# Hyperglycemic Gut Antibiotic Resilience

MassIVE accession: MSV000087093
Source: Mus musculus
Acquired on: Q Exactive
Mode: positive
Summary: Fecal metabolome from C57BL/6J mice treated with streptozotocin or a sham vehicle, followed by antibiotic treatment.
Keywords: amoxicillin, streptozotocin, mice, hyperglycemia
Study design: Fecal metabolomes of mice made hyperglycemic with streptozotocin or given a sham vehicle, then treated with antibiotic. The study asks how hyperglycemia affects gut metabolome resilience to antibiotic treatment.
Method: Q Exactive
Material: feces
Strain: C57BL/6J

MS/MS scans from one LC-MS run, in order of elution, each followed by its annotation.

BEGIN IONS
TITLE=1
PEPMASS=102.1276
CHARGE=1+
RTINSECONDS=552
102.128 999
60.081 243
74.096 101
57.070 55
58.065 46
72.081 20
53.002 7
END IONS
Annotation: Composition C6H16N+; not identified further. Likely class: Organonitrogen compounds. (p = 1.00).
Peak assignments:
102.128 C6H16N+ (precursor)
74.096 C4H12N+ (loss of C2H4)
72.081 C4H10N+ (loss of C2H6)
60.081 C3H10N+ (loss of C3H6)
58.065 C3H8N+ (loss of C3H8)
57.070 C4H9+ (loss of C2H7N)

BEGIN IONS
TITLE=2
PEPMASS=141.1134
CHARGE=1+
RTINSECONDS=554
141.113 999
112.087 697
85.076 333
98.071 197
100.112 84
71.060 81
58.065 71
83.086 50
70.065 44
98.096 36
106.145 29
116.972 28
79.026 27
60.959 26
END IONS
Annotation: Neutral formula C6H12N4 ([M+H]+); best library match Methenamine, SMILES C1N2CN3CN1CN(C2)C3.
Peak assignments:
141.113 C6H13N4+ (precursor)
112.087 C5H10N3+ (loss of CH3N)
98.071 C4H8N3+ (loss of C2H5N)
85.076 C4H9N2+ (loss of C2H4N2)
71.060 C3H7N2+ (loss of C3H6N2)
58.065 C3H8N+ (loss of C3H5N3)

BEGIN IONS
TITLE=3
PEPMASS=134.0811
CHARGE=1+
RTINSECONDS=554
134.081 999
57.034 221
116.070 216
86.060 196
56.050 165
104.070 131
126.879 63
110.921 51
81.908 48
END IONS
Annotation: Ion C5H12NO3+, likely [M+H]+ of C5H11NO3; structure open. (p = 0.92).
Possible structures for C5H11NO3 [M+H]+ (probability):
[4-(hydroxymethyl)-1,3-oxazolidin-4-yl]methanol, OCC1(CO)COCN1 30%
6-amino-1,3-dioxepan-5-ol, NC1COCOCC1O 5%
none of these 65%
Peak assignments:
134.081 C5H12NO3+ (precursor)
116.070 C5H10NO2+ (loss of H2O)
104.070 C4H10NO2+ (loss of CH2O)
86.060 C4H8NO+ (loss of CH4O2)
57.034 C3H5O+ (loss of C2H7NO2)
56.050 C3H6N+ (loss of C2H6O3)

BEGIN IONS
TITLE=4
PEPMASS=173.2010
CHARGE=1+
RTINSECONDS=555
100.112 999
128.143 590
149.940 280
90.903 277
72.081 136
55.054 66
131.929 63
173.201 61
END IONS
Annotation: Ion C10H25N2+, likely [M+H]+ of C10H24N2; structure open. Likely class: Organonitrogen compounds. (p = 0.98).
Peak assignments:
173.201 C10H25N2+ (precursor)
128.143 C8H18N+ (loss of C2H7N)
100.112 C6H14N+ (loss of C4H11N)
72.081 C4H10N+
55.054 C4H7+

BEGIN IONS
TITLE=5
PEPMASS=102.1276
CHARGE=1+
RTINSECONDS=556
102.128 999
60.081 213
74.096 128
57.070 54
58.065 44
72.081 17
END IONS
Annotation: Composition C6H16N+; not identified further. (p = 1.00).
Peak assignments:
102.128 C6H16N+ (precursor)
74.096 C4H12N+ (loss of C2H4)
72.081 C4H10N+ (loss of C2H6)
60.081 C3H10N+ (loss of C3H6)
58.065 C3H8N+ (loss of C3H8)
57.070 C4H9+ (loss of C2H7N)

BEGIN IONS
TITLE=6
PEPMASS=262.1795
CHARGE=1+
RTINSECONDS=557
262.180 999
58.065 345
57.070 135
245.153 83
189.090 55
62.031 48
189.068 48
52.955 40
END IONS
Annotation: Composition C16H24NO2+; not identified further. (p = 1.00).
Peak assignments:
262.180 C16H24NO2+ (precursor)
245.153 C16H21O2+ (loss of NH3)
58.065 C3H8N+
57.070 C4H9+

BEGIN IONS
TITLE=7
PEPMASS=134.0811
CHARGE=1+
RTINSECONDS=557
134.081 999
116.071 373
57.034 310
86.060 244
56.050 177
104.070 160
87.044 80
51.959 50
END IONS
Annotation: Ion C5H12NO3+, likely [M+H]+ of C5H11NO3; structure open. (p = 0.94).
Possible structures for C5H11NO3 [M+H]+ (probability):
[4-(hydroxymethyl)-1,3-oxazolidin-4-yl]methanol, OCC1(CO)COCN1 30%
6-amino-1,3-dioxepan-5-ol, NC1COCOCC1O 5%
none of these 65%
Peak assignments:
134.081 C5H12NO3+ (precursor)
116.071 C5H10NO2+ (loss of H2O)
104.070 C4H10NO2+ (loss of CH2O)
87.044 C4H7O2+ (loss of CH5NO)
86.060 C4H8NO+ (loss of CH4O2)
57.034 C3H5O+ (loss of C2H7NO2)
56.050 C3H6N+ (loss of C2H6O3)

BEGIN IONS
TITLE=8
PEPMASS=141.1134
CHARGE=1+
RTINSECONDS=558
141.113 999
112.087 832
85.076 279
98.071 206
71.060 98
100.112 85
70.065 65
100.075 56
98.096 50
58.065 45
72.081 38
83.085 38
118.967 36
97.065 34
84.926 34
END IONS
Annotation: [M+H]+, C6H12N4, C1N2CN3CN1CN(C2)C3, Methenamine [level 2] A positional isomer or stereoisomer could give the same spectrum.
Peak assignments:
141.113 C6H13N4+ (precursor)
112.087 C5H10N3+ (loss of CH3N)
98.071 C4H8N3+ (loss of C2H5N)
85.076 C4H9N2+ (loss of C2H4N2)
71.060 C3H7N2+ (loss of C3H6N2)
58.065 C3H8N+ (loss of C3H5N3)

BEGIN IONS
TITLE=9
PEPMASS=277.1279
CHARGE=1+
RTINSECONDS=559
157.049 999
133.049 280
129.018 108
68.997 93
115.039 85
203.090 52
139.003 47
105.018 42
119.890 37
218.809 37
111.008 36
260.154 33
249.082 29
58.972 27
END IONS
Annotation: Level 2: Triethyl citrate | C12H20O7 | [M+H]+ | CCOC(=O)CC(O)(CC(=O)OCC)C(=O)OCC Regioisomers cannot be ruled out by MS2.
Peak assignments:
203.090 C9H15O5+ (loss of C3H6O2)
157.049 C7H9O4+
133.049 C5H9O4+
129.018 C5H5O4+
115.039 C5H7O3+
111.008 C5H3O3+
105.018 C3H5O4+
68.997 C3HO2+

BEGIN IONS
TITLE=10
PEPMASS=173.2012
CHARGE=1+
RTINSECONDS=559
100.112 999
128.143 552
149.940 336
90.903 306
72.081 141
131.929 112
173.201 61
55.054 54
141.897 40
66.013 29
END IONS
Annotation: Ion C10H25N2+, likely [M+H]+ of C10H24N2; structure open. Likely class: Organonitrogen compounds. (p = 0.99).
Peak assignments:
173.201 C10H25N2+ (precursor)
128.143 C8H18N+ (loss of C2H7N)
100.112 C6H14N+ (loss of C4H11N)
72.081 C4H10N+
55.054 C4H7+

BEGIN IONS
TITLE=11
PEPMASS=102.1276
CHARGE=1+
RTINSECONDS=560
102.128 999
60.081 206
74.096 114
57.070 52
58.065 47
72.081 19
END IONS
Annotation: Composition C6H16N+; not identified further. Likely class: Organonitrogen compounds. (p = 1.00).
Peak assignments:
102.128 C6H16N+ (precursor)
74.096 C4H12N+ (loss of C2H4)
72.081 C4H10N+ (loss of C2H6)
60.081 C3H10N+ (loss of C3H6)
58.065 C3H8N+ (loss of C3H8)
57.070 C4H9+ (loss of C2H7N)

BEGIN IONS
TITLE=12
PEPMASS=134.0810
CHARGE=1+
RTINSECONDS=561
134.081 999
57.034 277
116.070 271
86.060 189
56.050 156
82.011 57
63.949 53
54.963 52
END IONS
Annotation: Ion C5H12NO3+, likely [M+H]+ of C5H11NO3; structure open. (p = 0.84).
Possible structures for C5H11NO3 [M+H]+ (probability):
[4-(hydroxymethyl)-1,3-oxazolidin-4-yl]methanol, OCC1(CO)COCN1 7%
6-amino-1,3-dioxepan-5-ol, NC1COCOCC1O 4%
none of these 89%
Peak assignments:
134.081 C5H12NO3+ (precursor)
116.070 C5H10NO2+ (loss of H2O)
86.060 C4H8NO+ (loss of CH4O2)
57.034 C3H5O+ (loss of C2H7NO2)
56.050 C3H6N+ (loss of C2H6O3)
